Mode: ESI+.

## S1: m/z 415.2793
107.0845 / 13 (C8H11+)
135.1136 / 14
147.1147 / 11 (C11H15+)
159.1143 / 9
161.1305 / 10 (C12H17+)
175.1437 / 12
215.1783 / 13 (C16H23+)
221.1514 / 9 (C14H21O2+)
357.2773 / 37 (C24H37O2+)
415.2835 / 100
Result: Level 3: C24H40O4 | [M+Na]+ | Deoxycholic acid or isomer | CC(CCC(=O)O)C1CCC2C3CCC4CC(O)CCC4(C)C3CC(O)C12C Alternative with the same formula: CC(CCC(=O)O)C1CCC2C3CCC4C(O)C(O)CCC4(C)C3CCC12C. tR 6.2 min.

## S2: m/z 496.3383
86.0946 / 6 (C5H12N+)
104.1042 / 6
105.1077 / 9
125.0004 / 19
184.0708 / 100 (C5H15NO4P+)
185.0737 / 17
255.1137 / 6
282.1716 / 4
313.2761 / 5
478.3266 / 5 (C24H49NO6P+)
Result: Composition C24H51NO7P+; not identified further. tR 6.7 min.

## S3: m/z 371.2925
95.0840 / 65 (C7H11+)
105.0702 / 100 (C8H9+)
107.0841 / 81 (C8H11+)
119.0850 / 92 (C9H11+)
121.1012 / 68 (C9H13+)
133.1002 / 89 (C10H13+)
135.1161 / 98 (C10H15+)
147.1152 / 89 (C11H15+)
149.1314 / 60 (C11H17+)
159.1147 / 62 (C12H15+)
Result: Composition C25H39O2+; not identified further. tR 7.2 min.

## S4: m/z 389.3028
95.0842 / 71 (C7H11+)
105.0680 / 65 (C8H9+)
107.0839 / 65 (C8H11+)
109.0994 / 69 (C8H13+)
135.1161 / 100 (C10H15+)
147.1154 / 89 (C11H15+)
149.1298 / 74 (C11H17+)
161.1309 / 78 (C12H17+)
173.1312 / 67 (C13H17+)
187.1477 / 71 (C14H19+)
Result: Composition C25H41O3+; not identified further. tR 7.2 min.

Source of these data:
Organism or sample type: Mus musculus
MS platform: maXis
Preparation in this study: Fecal cultures exposed to bile acid conjugates, extracted, and analysed by LC-MS/MS on a Bruker maXis qTOF.
Method: LC-MS maXis
Material: fecal culture
Dose: 50 uM
Treatment: Leu-conjugated bile acid
Study: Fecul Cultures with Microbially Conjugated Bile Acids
